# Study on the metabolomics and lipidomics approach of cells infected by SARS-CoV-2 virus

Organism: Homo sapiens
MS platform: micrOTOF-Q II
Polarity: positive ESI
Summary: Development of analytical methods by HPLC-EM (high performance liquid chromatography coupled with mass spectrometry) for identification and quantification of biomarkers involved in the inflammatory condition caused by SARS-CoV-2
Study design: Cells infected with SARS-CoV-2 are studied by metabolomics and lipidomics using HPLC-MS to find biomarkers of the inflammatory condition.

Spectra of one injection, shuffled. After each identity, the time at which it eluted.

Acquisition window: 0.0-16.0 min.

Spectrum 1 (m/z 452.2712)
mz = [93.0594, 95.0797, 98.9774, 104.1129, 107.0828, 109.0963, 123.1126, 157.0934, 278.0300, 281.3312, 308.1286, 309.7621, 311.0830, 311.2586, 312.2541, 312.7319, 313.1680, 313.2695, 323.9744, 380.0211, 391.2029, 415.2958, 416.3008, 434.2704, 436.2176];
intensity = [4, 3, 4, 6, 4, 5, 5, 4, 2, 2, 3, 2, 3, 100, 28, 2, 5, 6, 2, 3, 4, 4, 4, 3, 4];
LPE 16:1, C21H42NO7P, [M+H]+; lysophosphatidylethanolamine by its class-specific fragments. RT 9.04 min.

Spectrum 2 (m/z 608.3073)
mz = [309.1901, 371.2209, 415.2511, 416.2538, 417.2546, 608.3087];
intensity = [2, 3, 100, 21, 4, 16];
label = ["", "", "C18H39O10+", "", "", "C24H50NO16+ precursor"]
Likely formula C24H46O16 ([M+NH4]+, ion C24H50NO16+). RT 5.65 min.
Possible structures for C24H46O16 [M+NH4]+ (probability): O=C(O)C1OC(OCCOCCOCCOCCOCCOCCOCCOCCOCCO)C(O)C(O)C1O (in silico), p=19% | other, p=81%

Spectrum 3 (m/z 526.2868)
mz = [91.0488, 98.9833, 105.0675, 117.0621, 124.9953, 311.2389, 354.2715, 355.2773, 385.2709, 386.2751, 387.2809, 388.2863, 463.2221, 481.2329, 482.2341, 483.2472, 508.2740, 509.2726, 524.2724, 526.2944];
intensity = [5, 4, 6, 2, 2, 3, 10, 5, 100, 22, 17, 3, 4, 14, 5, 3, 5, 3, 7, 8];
label = ["", "", "", "", "", "", "", "", "C25H37O3+", "", "", "", "", "C25H38O7P+ loss of C2H7N", "", "", "", "", "", "C27H45NO7P+ precursor"]
Lipid: LPE 22:6 (C27H44NO7P, [M+H]+). RT 9.16 min.

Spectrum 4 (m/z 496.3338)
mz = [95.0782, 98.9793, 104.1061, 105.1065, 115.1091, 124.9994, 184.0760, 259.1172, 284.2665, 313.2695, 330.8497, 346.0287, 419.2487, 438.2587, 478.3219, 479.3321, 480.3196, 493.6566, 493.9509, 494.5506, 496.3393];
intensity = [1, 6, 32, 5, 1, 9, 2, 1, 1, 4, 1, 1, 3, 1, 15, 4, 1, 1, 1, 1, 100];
label = ["", "", "C5H14NO+", "", "", "C2H6O4P+", "", "", "", "", "", "", "", "", "", "", "", "", "", "", "C24H51NO7P+ precursor"]
Ion formula C24H51NO7P+; adduct and structure open. Class: Glycerophospholipids. RT 10.07 min.

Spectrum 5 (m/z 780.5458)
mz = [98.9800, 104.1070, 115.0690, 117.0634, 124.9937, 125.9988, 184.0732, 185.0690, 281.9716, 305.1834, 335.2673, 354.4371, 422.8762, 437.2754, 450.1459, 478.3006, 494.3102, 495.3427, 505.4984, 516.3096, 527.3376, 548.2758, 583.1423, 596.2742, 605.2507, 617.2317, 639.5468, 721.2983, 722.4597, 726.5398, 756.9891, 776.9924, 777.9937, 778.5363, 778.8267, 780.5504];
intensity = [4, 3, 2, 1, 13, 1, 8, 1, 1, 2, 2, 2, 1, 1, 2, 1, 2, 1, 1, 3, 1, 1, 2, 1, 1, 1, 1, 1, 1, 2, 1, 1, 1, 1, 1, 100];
label = ["", "C5H14NO+", "", "", "", "", "C5H15NO4P+", "", "", "", "C18H40O3P+", "", "", "", "", "", "", "C25H52O7P+", "", "", "", "", "", "", "", "", "", "", "", "C41H77NO7P+ loss of C3H2O", "", "", "", "", "", "C44H79NO8P+ precursor"]
PC 36:5, C44H78NO8P, [M+H]+; phosphatidylcholine by its class-specific fragments. Sum composition; the individual chains are not resolved. RT 9.19 min.

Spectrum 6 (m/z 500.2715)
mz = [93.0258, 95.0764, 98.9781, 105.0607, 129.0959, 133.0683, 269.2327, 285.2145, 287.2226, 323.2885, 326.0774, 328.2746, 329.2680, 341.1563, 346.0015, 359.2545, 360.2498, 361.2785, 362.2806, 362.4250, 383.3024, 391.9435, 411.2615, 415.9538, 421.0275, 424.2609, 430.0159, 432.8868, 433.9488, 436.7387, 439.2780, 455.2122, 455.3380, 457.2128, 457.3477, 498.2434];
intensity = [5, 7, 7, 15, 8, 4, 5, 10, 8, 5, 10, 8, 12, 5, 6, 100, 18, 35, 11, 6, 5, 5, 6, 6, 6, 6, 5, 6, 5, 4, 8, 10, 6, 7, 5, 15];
label = ["", "", "", "", "", "", "", "", "", "", "", "", "C19H37O4+", "", "", "C23H35O3+", "C22H34NO3+", "", "", "", "", "", "C23H40O4P+ loss of C2H3NO3", "", "", "C23H39NO4P+ loss of C2H4O3", "", "", "", "", "", "", "", "", "", ""]
Level 3: LPE 20:5 | C25H42NO7P | [M+H]+. RT 8.93 min.

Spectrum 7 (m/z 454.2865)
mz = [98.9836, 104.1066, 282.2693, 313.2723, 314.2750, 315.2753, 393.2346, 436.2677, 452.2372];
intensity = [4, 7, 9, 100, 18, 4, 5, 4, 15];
label = ["", "", "", "C19H37O3+", "", "", "", "", ""]
Level 3: LPE 16:0 | C21H44NO7P | [M+H]+. RT 9.41 min.

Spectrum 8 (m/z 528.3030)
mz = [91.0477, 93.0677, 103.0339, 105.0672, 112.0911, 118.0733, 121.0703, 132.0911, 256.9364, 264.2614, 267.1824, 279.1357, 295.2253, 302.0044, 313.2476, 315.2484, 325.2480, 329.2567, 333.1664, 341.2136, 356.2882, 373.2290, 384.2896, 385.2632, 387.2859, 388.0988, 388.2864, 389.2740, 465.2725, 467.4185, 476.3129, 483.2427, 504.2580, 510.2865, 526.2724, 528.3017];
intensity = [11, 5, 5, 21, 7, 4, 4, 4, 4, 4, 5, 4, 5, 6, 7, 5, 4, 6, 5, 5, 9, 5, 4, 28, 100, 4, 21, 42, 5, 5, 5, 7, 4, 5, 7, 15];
label = ["", "", "", "", "", "", "", "", "", "", "", "", "C18H31O3+", "", "", "", "", "", "", "", "", "", "C25H38NO2+", "", "C25H39O3+", "", "", "", "C26H42O5P+ loss of CH5NO2", "", "", "", "", "", "", "C27H47NO7P+ precursor"]
LPE 22:5, C27H46NO7P, [M+H]+; lysophosphatidylethanolamine by its class-specific fragments. The chain is known only by its carbons and double bonds. RT 9.34 min.

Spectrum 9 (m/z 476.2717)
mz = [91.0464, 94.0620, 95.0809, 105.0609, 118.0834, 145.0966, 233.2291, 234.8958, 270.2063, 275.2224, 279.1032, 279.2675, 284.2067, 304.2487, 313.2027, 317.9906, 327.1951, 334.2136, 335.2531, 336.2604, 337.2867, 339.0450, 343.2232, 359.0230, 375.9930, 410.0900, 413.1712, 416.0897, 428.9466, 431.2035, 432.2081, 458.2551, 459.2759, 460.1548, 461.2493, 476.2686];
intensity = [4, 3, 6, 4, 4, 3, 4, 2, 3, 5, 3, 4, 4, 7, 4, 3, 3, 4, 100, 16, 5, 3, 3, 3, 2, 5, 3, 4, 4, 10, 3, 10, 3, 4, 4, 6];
label = ["", "", "", "", "", "", "", "", "", "", "", "", "", "", "", "", "", "C16H33NO4P+", "", "", "", "", "", "", "", "", "", "", "", "", "", "", "", "", "", "C23H43NO7P+ precursor"]
[M+H]+ of LPE 18:3, C23H42NO7P (rule-based lipid annotation). Double-bond position and branching are not determined. RT 8.92 min.

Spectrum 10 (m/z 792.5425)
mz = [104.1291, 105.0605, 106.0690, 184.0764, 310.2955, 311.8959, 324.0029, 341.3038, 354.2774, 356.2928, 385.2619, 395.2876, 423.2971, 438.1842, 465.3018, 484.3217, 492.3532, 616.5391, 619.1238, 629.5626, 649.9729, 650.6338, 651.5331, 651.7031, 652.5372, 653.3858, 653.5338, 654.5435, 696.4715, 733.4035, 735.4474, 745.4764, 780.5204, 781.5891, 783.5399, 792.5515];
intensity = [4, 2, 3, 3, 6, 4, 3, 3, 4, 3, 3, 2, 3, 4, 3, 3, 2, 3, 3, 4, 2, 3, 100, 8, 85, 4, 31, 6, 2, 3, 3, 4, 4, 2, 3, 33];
label = ["", "", "", "", "", "", "", "", "", "", "", "", "", "", "", "", "", "", "", "", "", "", "C43H71O4+", "", "C39H75NO4P+", "", "", "", "", "", "", "", "", "", "", "C45H79NO8P+ precursor"]
Level 3: PE 40:6 | C45H78NO8P | [M+H]+. RT 10.52 min.

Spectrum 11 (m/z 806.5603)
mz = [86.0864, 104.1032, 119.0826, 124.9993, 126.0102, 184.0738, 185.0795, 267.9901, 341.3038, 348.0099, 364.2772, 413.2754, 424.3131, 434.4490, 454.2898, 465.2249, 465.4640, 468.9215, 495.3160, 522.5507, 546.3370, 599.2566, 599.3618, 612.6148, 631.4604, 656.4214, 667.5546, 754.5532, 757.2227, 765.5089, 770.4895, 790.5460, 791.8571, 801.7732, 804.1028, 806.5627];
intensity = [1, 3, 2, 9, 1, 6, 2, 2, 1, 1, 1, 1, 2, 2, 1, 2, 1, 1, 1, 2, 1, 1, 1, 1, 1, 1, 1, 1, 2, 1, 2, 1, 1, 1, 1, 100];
label = ["", "", "", "C2H6O4P+", "", "C12H10NO+", "", "", "C21H41O3+", "", "", "", "C25H44O5+•", "", "", "C24H36NO6P+•", "C31H61O2+", "", "", "", "", "", "", "C43H80O+•", "", "C35H63NO8P+", "", "", "", "", "", "C46H79O8P+•", "", "", "", "C46H81NO8P+ precursor"]
[M+H]+ of PC 38:6, C46H80NO8P (rule-based lipid annotation). RT 10.32 min.
